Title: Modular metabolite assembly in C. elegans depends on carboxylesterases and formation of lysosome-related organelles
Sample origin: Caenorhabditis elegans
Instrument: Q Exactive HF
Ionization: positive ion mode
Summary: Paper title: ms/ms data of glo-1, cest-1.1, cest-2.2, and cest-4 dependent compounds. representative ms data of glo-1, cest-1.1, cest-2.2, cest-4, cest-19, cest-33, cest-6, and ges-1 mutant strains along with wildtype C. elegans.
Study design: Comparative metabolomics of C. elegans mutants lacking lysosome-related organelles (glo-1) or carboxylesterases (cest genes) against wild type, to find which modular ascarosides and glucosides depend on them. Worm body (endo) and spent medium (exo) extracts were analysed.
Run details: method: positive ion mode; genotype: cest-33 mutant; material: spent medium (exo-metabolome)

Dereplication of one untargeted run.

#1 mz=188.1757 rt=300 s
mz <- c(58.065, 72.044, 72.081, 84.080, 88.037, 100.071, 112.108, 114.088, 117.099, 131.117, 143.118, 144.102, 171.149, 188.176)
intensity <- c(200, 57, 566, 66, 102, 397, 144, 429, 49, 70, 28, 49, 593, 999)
label <- c("C3H8N+", "C3H6NO+", "C4H10N+", "C5H10N+", NA, NA, NA, NA, NA, "C6H15N2O+ (C3H7N lost)", "C7H15N2O+ (C2H7N lost)", NA, "C9H19N2O+ (NH3 lost)", "precursor")
Best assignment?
The ion is C9H22N3O+. This ion alone may not settle the call. Confidence 0.97.

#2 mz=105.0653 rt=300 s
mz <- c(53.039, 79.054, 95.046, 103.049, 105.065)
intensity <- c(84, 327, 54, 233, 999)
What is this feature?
Unknown.

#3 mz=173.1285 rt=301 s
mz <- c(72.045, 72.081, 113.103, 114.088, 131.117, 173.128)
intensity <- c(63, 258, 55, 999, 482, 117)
label <- c("C3H6NO+", "C4H10N+", NA, NA, "C6H15N2O+ (C2H2O lost)", "precursor")
Identity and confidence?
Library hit: N-(4-acetamidobutyl)acetamide; C8H16N2O2; [M+H]+; CC(=O)NCCCCNC(C)=O. Compound class: Carboxylic acids and derivatives.

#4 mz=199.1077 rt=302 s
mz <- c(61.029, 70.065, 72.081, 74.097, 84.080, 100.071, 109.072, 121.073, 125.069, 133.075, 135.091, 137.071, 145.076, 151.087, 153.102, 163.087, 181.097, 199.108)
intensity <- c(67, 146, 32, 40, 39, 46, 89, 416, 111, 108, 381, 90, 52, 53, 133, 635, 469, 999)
label <- c("C2H5O2+", "C4H8N+", "C4H10N+", "C4H12N+", "C5H10N+", NA, NA, NA, NA, "C8H9N2+ (CH6O3 lost)", "C8H11N2+ (CH2O2 + H2O lost)", "C7H9N2O+ (C2H6O2 lost)", "C9H9N2+ (3 H2O lost)", "C8H11N2O+ (CH4O2 lost)", "C8H13N2O+ (CH2O2 lost)", "C9H11N2O+ (2 H2O lost)", "C9H13N2O2+ (H2O lost)", "precursor")
Annotation?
Likely formula C9H14N2O3 ([M+H]+, ion C9H15N2O3+). Class: Diazines. Confidence 0.98.
Possible structures for C9H14N2O3 [M+H]+ (probability): 2-Methyl-3-(2',3',4'-trihydroxybutyl)pyrazine, Cc1nccnc1CC(O)C(O)CO, p=14%; 4-(6-methylpyrazin-2-yl)butane-1,2,3-triol, Cc1cncc(CC(O)C(O)CO)n1, p=14%; none of these, p=72%

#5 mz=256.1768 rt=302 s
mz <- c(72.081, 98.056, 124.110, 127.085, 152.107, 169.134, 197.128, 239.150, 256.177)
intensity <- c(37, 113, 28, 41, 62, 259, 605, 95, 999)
label <- c("C4H10N+", NA, NA, NA, "C9H14NO+", "C9H17N2O+ (C2H5N3O lost)", "C10H17N2O2+ (CH5N3 lost)", "C11H19N4O2+ (NH3 lost)", "precursor")
What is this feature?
Likely formula C11H21N5O2 ([M+H]+, ion C11H22N5O2+). Class: Carboxylic acids and derivatives. Confidence 0.99.
Possible structures for C11H21N5O2 [M+H]+ (probability): CC(C)C1NC(=O)C(CCCNC(=N)N)NC1=O (in silico), p=20%; none of these, p=80%

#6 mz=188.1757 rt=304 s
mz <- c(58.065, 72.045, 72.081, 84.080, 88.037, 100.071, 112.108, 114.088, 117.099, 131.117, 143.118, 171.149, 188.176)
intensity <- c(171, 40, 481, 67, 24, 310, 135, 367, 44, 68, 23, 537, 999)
label <- c("C3H8N+", "C3H6NO+", "C4H10N+", "C5H10N+", NA, NA, NA, NA, NA, "C6H15N2O+ (piece *NCCCCNC(C)=O)", "C7H15N2O+ (C2H7N lost)", "C9H19N2O+ (NH3 lost)", "precursor")
What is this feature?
C9H21N3O, seen as [M+H]+; assigned to N8-Acetylspermidine, CC(=O)NCCCCNCCCN. Class: Carboximidic acids and derivatives. Confidence 0.96.
Possible structures for C9H21N3O [M+H]+ (probability): N8-Acetylspermidine, CC(=O)NCCCCNCCCN, p=96%; none of these, p=4%

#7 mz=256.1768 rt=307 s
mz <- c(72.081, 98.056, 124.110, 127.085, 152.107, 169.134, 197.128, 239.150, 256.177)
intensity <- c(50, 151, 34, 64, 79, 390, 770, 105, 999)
label <- c("C4H10N+", NA, NA, NA, "C9H14NO+", "C9H17N2O+ (C2H5N3O lost)", "C10H17N2O2+ (CH5N3 lost)", "C11H19N4O2+ (NH3 lost)", "precursor")
Best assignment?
Likely formula C11H21N5O2 ([M+H]+, ion C11H22N5O2+). Class: Carboxylic acids and derivatives. Confidence 0.99.
Possible structures for C11H21N5O2 [M+H]+ (probability): CC(C)C1NC(=O)C(CCCNC(=N)N)NC1=O (in silico), p=20%; none of these, p=80%

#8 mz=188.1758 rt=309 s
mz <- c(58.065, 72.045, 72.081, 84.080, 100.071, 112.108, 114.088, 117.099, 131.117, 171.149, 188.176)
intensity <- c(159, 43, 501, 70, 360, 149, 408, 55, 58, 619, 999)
label <- c("C3H8N+", "C3H6NO+", "C4H10N+", "C5H10N+", NA, NA, NA, NA, "C6H15N2O+ (piece *NCCCCNC(C)=O)", "C9H19N2O+ (NH3 lost)", "precursor")
Best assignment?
C9H21N3O, seen as [M+H]+; assigned to N8-Acetylspermidine, CC(=O)NCCCCNCCCN. Class: Carboximidic acids and derivatives. Confidence 0.96.
Possible structures for C9H21N3O [M+H]+ (probability): N8-Acetylspermidine, CC(=O)NCCCCNCCCN, p=96%; none of these, p=4%

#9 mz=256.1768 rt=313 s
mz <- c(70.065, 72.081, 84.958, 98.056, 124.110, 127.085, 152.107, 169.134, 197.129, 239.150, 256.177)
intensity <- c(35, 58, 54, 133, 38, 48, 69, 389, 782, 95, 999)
label <- c("C4H8N+", "C4H10N+", NA, NA, NA, NA, "C9H14NO+", "C9H17N2O+ (C2H5N3O lost)", "C10H17N2O2+ (CH5N3 lost)", "C11H19N4O2+ (NH3 lost)", "precursor")
Best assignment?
Likely formula C11H21N5O2 ([M+H]+, ion C11H22N5O2+). Class: Carboxylic acids and derivatives. Confidence 0.97.
Possible structures for C11H21N5O2 [M+H]+ (probability): CC(C)C1NC(=O)C(CCCNC(=N)N)NC1=O (in silico), p=20%; none of these, p=80%

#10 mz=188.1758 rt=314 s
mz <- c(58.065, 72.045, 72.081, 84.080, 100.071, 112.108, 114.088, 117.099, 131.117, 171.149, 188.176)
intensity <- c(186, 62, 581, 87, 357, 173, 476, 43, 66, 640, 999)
label <- c("C3H8N+", "C3H6NO+", "C4H10N+", "C5H10N+", NA, NA, NA, NA, "C6H15N2O+ (piece *NCCCCNC(C)=O)", "C9H19N2O+ (NH3 lost)", "precursor")
Identity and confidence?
C9H21N3O, seen as [M+H]+; assigned to N8-Acetylspermidine, CC(=O)NCCCCNCCCN. Class: Carboximidic acids and derivatives. Confidence 0.96.
Possible structures for C9H21N3O [M+H]+ (probability): N8-Acetylspermidine, CC(=O)NCCCCNCCCN, p=96%; none of these, p=4%

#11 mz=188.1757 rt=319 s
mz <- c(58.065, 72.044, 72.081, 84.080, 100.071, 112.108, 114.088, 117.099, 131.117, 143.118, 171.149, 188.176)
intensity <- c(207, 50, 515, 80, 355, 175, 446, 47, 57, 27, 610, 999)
label <- c("C3H8N+", "C3H6NO+", "C4H10N+", "C5H10N+", NA, NA, NA, NA, "C6H15N2O+ (C3H7N lost)", "C7H15N2O+ (C2H7N lost)", "C9H19N2O+ (NH3 lost)", "precursor")
Which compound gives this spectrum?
Putatively N8-Acetylspermidine (C9H21N3O, [M+H]+): OC(C)=NCCCCNCCCN Ambiguous: N1-Acetylspermidine (CC(=O)NCCCNCCCCN) fits too. Compound class: Organic acids and derivatives / Carboximidic acids and derivatives.

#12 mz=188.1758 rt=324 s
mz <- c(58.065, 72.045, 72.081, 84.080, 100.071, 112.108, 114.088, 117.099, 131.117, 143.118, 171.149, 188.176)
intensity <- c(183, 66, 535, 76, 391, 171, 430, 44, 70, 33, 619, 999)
label <- c("C3H8N+", "C3H6NO+", "C4H10N+", "C5H10N+", NA, NA, NA, NA, "C6H15N2O+ (piece *NCCCCNC(C)=O)", "C7H15N2O+ (C2H7N lost)", "C9H19N2O+ (NH3 lost)", "precursor")
Annotation?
C9H21N3O, seen as [M+H]+; assigned to N8-Acetylspermidine, CC(=O)NCCCCNCCCN. Class: Carboximidic acids and derivatives. Confidence 0.96.
Possible structures for C9H21N3O [M+H]+ (probability): N8-Acetylspermidine, CC(=O)NCCCCNCCCN, p=96%; none of these, p=4%

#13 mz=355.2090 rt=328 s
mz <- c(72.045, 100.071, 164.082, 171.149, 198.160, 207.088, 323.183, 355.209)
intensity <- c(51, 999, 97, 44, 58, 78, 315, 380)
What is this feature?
Unknown.

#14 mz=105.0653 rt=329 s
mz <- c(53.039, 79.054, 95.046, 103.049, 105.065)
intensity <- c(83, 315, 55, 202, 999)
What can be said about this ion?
Not annotated.

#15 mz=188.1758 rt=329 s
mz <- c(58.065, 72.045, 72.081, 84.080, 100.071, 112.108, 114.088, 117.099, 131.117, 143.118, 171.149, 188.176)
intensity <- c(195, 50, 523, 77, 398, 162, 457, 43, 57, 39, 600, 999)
label <- c("C3H8N+", "C3H6NO+", "C4H10N+", "C5H10N+", NA, NA, NA, NA, "C6H15N2O+ (piece *NCCCCNC(C)=O)", "C7H15N2O+ (C2H7N lost)", "C9H19N2O+ (NH3 lost)", "precursor")
What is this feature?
C9H21N3O, seen as [M+H]+; assigned to N8-Acetylspermidine, CC(=O)NCCCCNCCCN. Class: Carboximidic acids and derivatives. Confidence 0.96.
Possible structures for C9H21N3O [M+H]+ (probability): N8-Acetylspermidine, CC(=O)NCCCCNCCCN, p=96%; none of these, p=4%

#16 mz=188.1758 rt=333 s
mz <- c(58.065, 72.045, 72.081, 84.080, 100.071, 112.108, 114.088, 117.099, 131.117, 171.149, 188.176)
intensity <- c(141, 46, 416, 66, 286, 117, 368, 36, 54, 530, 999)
label <- c("C3H8N+", "C3H6NO+", "C4H10N+", "C5H10N+", NA, NA, NA, NA, "C6H15N2O+ (C3H7N lost)", "C9H19N2O+ (NH3 lost)", "precursor")
Identity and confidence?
Neutral formula C9H21N3O ([M+H]+); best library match N8-Acetylspermidine, SMILES CC(O)=NCCCCNCCCN. Alternative with the same formula: N1-Acetylspermidine (CC(=O)NCCCNCCCCN). Belongs to Organic acids and derivatives > Carboximidic acids and derivatives.

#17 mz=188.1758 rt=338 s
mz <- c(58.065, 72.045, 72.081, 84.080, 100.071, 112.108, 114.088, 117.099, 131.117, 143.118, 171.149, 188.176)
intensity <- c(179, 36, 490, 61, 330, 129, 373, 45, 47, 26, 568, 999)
label <- c("C3H8N+", "C3H6NO+", "C4H10N+", "C5H10N+", NA, NA, NA, NA, "C6H15N2O+ (piece *NCCCCNC(C)=O)", "C7H15N2O+ (C2H7N lost)", "C9H19N2O+ (NH3 lost)", "precursor")
What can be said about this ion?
C9H21N3O, seen as [M+H]+; assigned to N8-Acetylspermidine, CC(=O)NCCCCNCCCN. Class: Carboximidic acids and derivatives. Confidence 0.96.
Possible structures for C9H21N3O [M+H]+ (probability): N8-Acetylspermidine, CC(=O)NCCCCNCCCN, p=96%; none of these, p=4%

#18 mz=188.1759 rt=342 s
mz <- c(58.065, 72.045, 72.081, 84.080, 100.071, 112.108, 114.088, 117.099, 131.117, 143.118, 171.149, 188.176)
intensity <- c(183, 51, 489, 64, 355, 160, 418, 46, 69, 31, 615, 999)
label <- c("C3H8N+", "C3H6NO+", "C4H10N+", "C5H10N+", NA, NA, NA, NA, "C6H15N2O+ (piece *NCCCCNC(C)=O)", "C7H15N2O+ (C2H7N lost)", "C9H19N2O+ (NH3 lost)", "precursor")
Identity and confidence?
C9H21N3O, seen as [M+H]+; assigned to N8-Acetylspermidine, CC(=O)NCCCCNCCCN. Class: Carboximidic acids and derivatives. Confidence 0.96.
Possible structures for C9H21N3O [M+H]+ (probability): N8-Acetylspermidine, CC(=O)NCCCCNCCCN, p=96%; none of these, p=4%

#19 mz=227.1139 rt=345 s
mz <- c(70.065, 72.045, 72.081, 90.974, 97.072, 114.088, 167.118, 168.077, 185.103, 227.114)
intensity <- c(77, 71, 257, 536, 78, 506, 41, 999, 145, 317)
label <- c("C4H8N+", "C3H6NO+", "C4H10N+", NA, NA, NA, NA, "C7H10N3O2+ (C2H5NO lost)", "C7H13N4O2+ (C2H2O lost)", "precursor")
Identity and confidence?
Likely formula C9H14N4O3 ([M+H]+, ion C9H15N4O3+). Confidence 0.98.

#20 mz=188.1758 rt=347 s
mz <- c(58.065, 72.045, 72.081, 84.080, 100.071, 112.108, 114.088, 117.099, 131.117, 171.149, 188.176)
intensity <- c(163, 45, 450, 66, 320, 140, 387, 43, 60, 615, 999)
label <- c("C3H8N+", "C3H6NO+", "C4H10N+", "C5H10N+", NA, NA, NA, NA, "C6H15N2O+ (piece *NCCCCNC(C)=O)", "C9H19N2O+ (NH3 lost)", "precursor")
Best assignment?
C9H21N3O, seen as [M+H]+; assigned to N8-Acetylspermidine, CC(=O)NCCCCNCCCN. Class: Carboximidic acids and derivatives. Confidence 0.96.
Possible structures for C9H21N3O [M+H]+ (probability): N8-Acetylspermidine, CC(=O)NCCCCNCCCN, p=96%; none of these, p=4%

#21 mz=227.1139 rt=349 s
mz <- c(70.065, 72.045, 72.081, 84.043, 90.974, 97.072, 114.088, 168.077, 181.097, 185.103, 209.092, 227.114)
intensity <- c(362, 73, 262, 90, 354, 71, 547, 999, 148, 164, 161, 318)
label <- c("C4H8N+", "C3H6NO+", "C4H10N+", "C4H6NO+", NA, NA, NA, "C7H10N3O2+ (C2H5NO lost)", NA, "C7H13N4O2+ (C2H2O lost)", NA, "precursor")
Which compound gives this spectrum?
Likely formula C9H14N4O3 ([M+H]+, ion C9H15N4O3+). Confidence 0.99.

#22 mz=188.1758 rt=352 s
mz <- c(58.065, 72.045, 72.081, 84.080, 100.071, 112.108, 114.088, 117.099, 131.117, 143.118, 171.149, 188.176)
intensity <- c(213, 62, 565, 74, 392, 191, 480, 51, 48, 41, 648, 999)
label <- c("C3H8N+", "C3H6NO+", "C4H10N+", "C5H10N+", NA, NA, NA, NA, "C6H15N2O+ (piece *NCCCCNC(C)=O)", "C7H15N2O+ (C2H7N lost)", "C9H19N2O+ (NH3 lost)", "precursor")
Annotation?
C9H21N3O, seen as [M+H]+; assigned to N8-Acetylspermidine, CC(=O)NCCCCNCCCN. Class: Carboximidic acids and derivatives. Confidence 0.96.
Possible structures for C9H21N3O [M+H]+ (probability): N8-Acetylspermidine, CC(=O)NCCCCNCCCN, p=96%; none of these, p=4%

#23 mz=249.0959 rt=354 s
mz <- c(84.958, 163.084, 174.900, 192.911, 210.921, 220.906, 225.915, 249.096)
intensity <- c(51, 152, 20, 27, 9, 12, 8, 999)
label <- c(NA, "C7H12N2NaO+ (C2H2N2O2 lost)", NA, NA, NA, NA, NA, "precursor")
Best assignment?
Likely formula C9H14N4O3 ([M+Na]+, ion C9H14N4NaO3+). This ion alone may not settle the call. Confidence 0.92.

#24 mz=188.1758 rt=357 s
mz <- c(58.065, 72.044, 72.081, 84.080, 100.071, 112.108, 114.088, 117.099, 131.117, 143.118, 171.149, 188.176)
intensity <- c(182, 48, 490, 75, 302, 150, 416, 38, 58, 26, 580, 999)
label <- c("C3H8N+", "C3H6NO+", "C4H10N+", "C5H10N+", NA, NA, NA, NA, "C6H15N2O+ (C3H7N lost)", "C7H15N2O+ (C2H7N lost)", "C9H19N2O+ (NH3 lost)", "precursor")
Best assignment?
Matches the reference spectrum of N8-Acetylspermidine. Formula C9H21N3O, ion [M+H]+, structure CC(O)=NCCCCNCCCN. Alternative with the same formula: N1-Acetylspermidine (CC(=O)NCCCNCCCCN). Class: Carboximidic acids and derivatives.

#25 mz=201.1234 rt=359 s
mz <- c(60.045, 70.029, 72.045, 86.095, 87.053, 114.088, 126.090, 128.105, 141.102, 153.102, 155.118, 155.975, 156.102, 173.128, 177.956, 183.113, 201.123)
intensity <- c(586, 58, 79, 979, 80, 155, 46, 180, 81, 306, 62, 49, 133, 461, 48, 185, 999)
label <- c("C2H6NO+", "C3H4NO+", "C3H6NO+", "C5H12N+", NA, NA, NA, NA, "C7H13N2O+ (C2H4O2 lost)", "C8H13N2O+ (CH4O2 lost)", "C8H15N2O+ (CH2O2 lost)", NA, "C8H14NO2+ (CH3NO lost)", "C8H17N2O2+ (CO lost)", NA, "C9H15N2O2+ (H2O lost)", "precursor")
Which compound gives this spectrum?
Likely formula C9H16N2O3 ([M+H]+, ion C9H17N2O3+). Class: Carboxylic acids and derivatives. Confidence 0.90.
Possible structures (probability): CC(C)CC1N=C(O)C(CO)N=C1O as [M+H]+, p=30%; Cyclo-(Ile-Ser), CCC(C)C1NC(=O)C(CO)NC1=O as [M+H]+, p=14%; Serylleucine, CC(C)CC(NC(=O)C(N)CO)C(=O)O as [M+H-H2O]+, p=5%; none of these, p=51%

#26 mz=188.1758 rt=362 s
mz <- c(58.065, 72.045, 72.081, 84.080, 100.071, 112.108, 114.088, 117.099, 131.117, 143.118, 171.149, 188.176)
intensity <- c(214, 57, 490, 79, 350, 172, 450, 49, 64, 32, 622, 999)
label <- c("C3H8N+", "C3H6NO+", "C4H10N+", "C5H10N+", NA, NA, NA, NA, "C6H15N2O+ (C3H7N lost)", "C7H15N2O+ (C2H7N lost)", "C9H19N2O+ (NH3 lost)", "precursor")
What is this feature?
[M+H]+, C9H21N3O, CC(O)=NCCCCNCCCN, N8-Acetylspermidine [level 2] The isomer N1-Acetylspermidine (CC(=O)NCCCNCCCCN) fits about as well. Class: Carboximidic acids and derivatives.

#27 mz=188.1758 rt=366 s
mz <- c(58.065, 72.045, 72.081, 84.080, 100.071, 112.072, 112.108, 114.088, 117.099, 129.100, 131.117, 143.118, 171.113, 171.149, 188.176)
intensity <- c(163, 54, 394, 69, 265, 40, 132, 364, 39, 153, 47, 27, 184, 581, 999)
label <- c("C3H8N+", "C3H6NO+", "C4H10N+", "C5H10N+", NA, NA, NA, NA, NA, NA, "C6H15N2O+ (C3H7N lost)", "C7H15N2O+ (C2H7N lost)", NA, "C9H19N2O+ (NH3 lost)", "precursor")
Which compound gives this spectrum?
[M+H]+ of N8-Acetylspermidine (C9H21N3O); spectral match. CC(O)=NCCCCNCCCN Alternative with the same formula: N1-Acetylspermidine (CC(=O)NCCCNCCCCN). Class: Organic acids and derivatives > Carboximidic acids and derivatives.

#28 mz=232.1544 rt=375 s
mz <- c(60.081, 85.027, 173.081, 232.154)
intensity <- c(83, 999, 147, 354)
label <- c("C3H10N+", "C4H5O2+", "C8H13O4+ (C3H9N lost)", "precursor")
Best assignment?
Fragments are those of a acylcarnitine. Mass fits CAR 4:0, C11H21NO4, as [M+H]+.

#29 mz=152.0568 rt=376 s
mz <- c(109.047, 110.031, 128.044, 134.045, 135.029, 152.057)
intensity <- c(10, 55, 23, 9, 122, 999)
label <- c(NA, NA, NA, "C5H4N5+ (H2O lost)", "C5H3N4O+ (NH3 lost)", "precursor")
What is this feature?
C5H5N5O, seen as [M+H]+. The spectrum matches guanine, Nc1nc(=O)c2[nH]cnc2[nH]1 (MSI level 2). Belongs to Imidazopyrimidines.
